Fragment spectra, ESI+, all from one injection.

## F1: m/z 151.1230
68.953;0.03,81.070;0.07 "C6H9+ (C3H6N2 lost)",86.120;0.03,91.054;0.03 "C7H7+ (C2H8N2 lost)",93.070;0.05 "C7H9+ (C2H6N2 lost)",94.088;0.03,95.086;0.04 "C7H11+ (C2H4N2 lost)",96.081;0.13 "C6H10N+ (C3H5N lost)",105.070;0.05 "C8H9+ (CH6N2 lost)",109.065;0.07,109.101;0.04 "C8H13+ (CH2N2 lost)",117.007;0.04,123.116;0.04,124.112;0.43 "C8H14N+ (HCN lost)",128.019;0.07,146.998;0.03,151.123;1.00 "precursor"
Result: Composition C9H15N2+; not identified further. Confidence 0.99. tR 2.8 min.

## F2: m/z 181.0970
61.089;0.05,93.070;0.08 "C7H9+ (C2H4N2O2 lost)",121.101;0.22,123.042;0.08,135.079;0.05,136.076;0.62 "C8H10NO+ (CH3NO lost)",140.068;0.10,149.108;0.11,163.087;0.38 "C9H11N2O+ (H2O lost)",163.112;0.16,164.071;1.00 "C9H10NO2+ (NH3 lost)",172.908;0.06,176.981;0.10,181.098;0.27 "precursor"
Result: Composition C9H13N2O2+; not identified further. Confidence 1.00. tR 2.8 min.

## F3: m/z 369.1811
58.066;1.00 "C3H8N+",59.069;0.01,146.060;0.04 "C9H8NO+",159.068;0.01,159.079;0.01,174.055;0.02,226.045;0.02,260.106;0.01,264.102;0.05 "C17H14NO2+ (C4H11NO2 lost)",278.118;0.01,288.101;0.05 "C19H14NO2+ (C2H11NO2 lost)",306.113;0.06 "C19H16NO3+ (C2H9NO lost)",324.123;0.12 "C19H18NO4+ (C2H7N lost)",325.125;0.01,369.181;0.17 "precursor"
Result: Ion C21H25N2O4+, likely [M+H]+ of C21H24N2O4; structure open. Confidence 0.72. tR 2.8 min.

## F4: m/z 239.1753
62.907;0.05,70.077;0.05,86.096;0.07 "C5H12N+ (C8H11NO2 lost)",91.054;0.14 "C7H7+ (C6H16N2O2 lost)",129.972;0.05,148.164;0.05,190.907;0.06,221.165;0.51 "C13H21N2O+ (H2O lost)",222.050;0.07,239.176;1.00 "precursor"
Result: Composition C13H23N2O2+; not identified further. Confidence 0.94. tR 2.9 min.

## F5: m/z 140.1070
55.055;0.02 "C4H7+ (C4H7NO lost)",56.050;0.01,56.965;0.01,67.055;0.01,69.070;0.01,74.097;0.33 "C4H12N+ (C4H2O lost)",75.100;0.01,83.049;0.01,84.045;0.02 "C4H6NO+ (C4H8 lost)",84.081;0.01,93.070;0.01,95.086;0.10 "C7H11+ (CH3NO lost)",97.101;0.01,105.070;0.01,110.060;0.01,111.068;0.07,112.076;0.08 "C6H10NO+ (C2H4 lost)",112.112;0.01,114.089;0.04,116.965;0.02,116.972;0.01,122.096;0.09 "C8H12N+ (H2O lost)",123.080;0.07 "C8H11O+ (NH3 lost)",125.084;0.01,140.107;1.00 "precursor"
Result: Composition C8H14NO+; not identified further. Confidence 0.99. tR 2.9 min.

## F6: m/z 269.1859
95.060;0.02,96.068;0.01,160.112;0.02,162.128;0.01,188.144;0.10 "C13H18N+ (CH7NO3 lost)",205.170;0.34 "C13H21N2+ (CH2O2 + H2O lost)",206.173;0.02,233.165;0.17 "C14H21N2O+ (2 H2O lost)",234.167;0.01,251.176;1.00 "C14H23N2O2+ (H2O lost)",252.179;0.07,269.186;0.25 "precursor"
Result: Composition C14H25N2O3+; not identified further. Confidence 0.96. tR 2.9 min.

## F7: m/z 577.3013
56.050;0.09 "C3H6N+",61.011;0.04,86.097;0.42 "C5H12N+",104.053;0.58 "C4H10NS+",105.066;0.03,143.082;0.03,172.116;0.33 "C9H18NS+",173.118;0.02,191.085;0.02,201.123;0.34 "C9H17N2O3+",202.126;0.02,217.137;1.00 "C10H21N2OS+",218.139;0.03,219.081;0.04,229.118;0.21 "C10H17N2O4+",245.132;0.19,316.150;0.05 "C13H22N3O6+",332.165;0.02,342.203;0.04 "C16H28N3O5+",360.159;0.92 "C15H26N3O5S+",361.161;0.09,429.179;0.05 "C18H29N4O6S+ (C6H16N2O2 lost)",445.247;0.04,447.192;0.06 "C18H31N4O7S+ (C6H14N2O lost)",473.243;0.16 "C21H37N4O6S+ (C3H8N2O2 lost)",474.246;0.03,560.275;0.02,577.302;0.06 "precursor"
Result: Ion C24H45N6O8S+, likely [M+H]+ of C24H44N6O8S; structure open. Confidence 0.95. tR 3.0 min.

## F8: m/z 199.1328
55.055;0.14 "C4H7+ (C7H12O3 lost)",55.082;0.05,67.055;0.10 "C5H7+ (C6H12O3 lost)",69.070;0.23 "C5H9+ (C6H10O3 lost)",71.049;0.51 "C4H7O+ (C7H12O2 lost)",74.097;0.06,81.070;0.12 "C6H9+ (C5H10O3 lost)",83.086;0.80 "C6H11+ (C5H8O3 lost)",85.065;0.06 "C5H9O+ (C6H10O2 lost)",87.044;0.13 "C4H7O2+ (C7H12O lost)",91.054;0.08 "C7H7+ (C4H12O3 lost)",93.070;0.11 "C7H9+ (C4H10O3 lost)",95.086;0.37 "C7H11+ (C4H8O3 lost)",97.065;1.00 "C6H9O+ (C5H10O2 lost)",111.081;0.42 "C7H11O+ (C4H8O2 lost)",119.906;0.05,121.101;0.08 "C9H13+ (C2H6O3 lost)",124.076;0.14,133.102;0.08 "C10H13+ (CH6O3 lost)",135.117;0.13 "C10H15+ (CH2O2 + H2O lost)",145.890;0.06,153.128;0.08 "C10H17O+ (CH2O2 lost)",157.086;0.07 "C8H13O3+ (C3H6 lost)",163.112;0.07 "C11H15O+ (2 H2O lost)",175.096;0.10,181.065;0.09,181.123;0.54 "C11H17O2+ (H2O lost)",199.133;0.83 "precursor"
Result: Composition C11H19O3+; not identified further. Confidence 0.99. tR 3.0 min.

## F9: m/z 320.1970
83.086;0.07 "C6H11+",108.081;0.05 "C7H10N+",126.091;0.10 "C7H12NO+ (C10H14N2O2 lost)",132.081;0.03,134.096;0.05 "C9H12N+ (C8H14N2O3 lost)",160.076;0.03,168.102;0.04 "C9H14NO2+ (C8H12N2O lost)",177.102;0.17 "C10H13N2O+ (C7H13NO2 lost)",178.085;0.02,195.113;1.00 "C10H15N2O2+ (C7H11NO lost)",196.116;0.06,257.081;0.09,264.294;0.01,320.197;0.65 "precursor"
Result: Ion C17H26N3O3+; neutral C17H25N3O3, RDBE 7; structure open. tR 3.0 min.

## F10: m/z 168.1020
56.966;0.06,71.049;0.06 "C4H7O+ (C5H7NO lost)",79.054;0.06 "C6H7+ (C3H7NO2 lost)",81.070;0.13 "C6H9+ (C3H5NO2 lost)",84.960;0.24,93.070;0.15 "C7H9+ (C2H5NO2 lost)",107.085;0.07 "C8H11+ (CH3NO2 lost)",108.081;0.48 "C7H10N+ (C2H4O2 lost)",109.065;0.15 "C7H9O+ (C2H5NO lost)",121.101;0.06,123.080;0.14 "C8H11O+ (CH3NO lost)",123.830;0.06,125.084;0.08,135.877;0.05,136.075;0.27 "C8H10NO+ (CH4O lost)",138.943;0.06,139.983;0.06,140.071;0.30 "C7H10NO2+ (C2H4 lost)",140.107;0.22 "C8H14NO+ (CO lost)",150.092;0.11 "C9H12NO+ (H2O lost)",153.078;0.09 "C8H11NO2+•",168.102;1.00 "precursor"
Result: Composition C9H14NO2+; not identified further. Confidence 0.99. tR 3.1 min.

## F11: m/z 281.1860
91.930;0.05,100.111;0.05,109.075;0.06,149.083;0.06,169.103;0.06,219.186;0.06 "C14H23N2+ (CH2O3 lost)",235.181;0.44 "C14H23N2O+ (CH2O2 lost)",263.176;1.00 "C15H23N2O2+ (H2O lost)",281.186;0.71 "precursor"
Result: Composition C15H25N2O3+; not identified further. Confidence 0.98. tR 3.1 min.

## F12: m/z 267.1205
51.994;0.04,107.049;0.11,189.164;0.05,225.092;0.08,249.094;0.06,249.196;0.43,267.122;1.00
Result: Unknown. tR 3.5 min.

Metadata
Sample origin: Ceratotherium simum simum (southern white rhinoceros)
Mass spectrometer: Q Exactive
Extract: methanol-water (1:1)
Health: healthy
Method: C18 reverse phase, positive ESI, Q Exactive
Material: feces
Sex: male
Data set: SD Zoo - Rhino fecal samples 2019
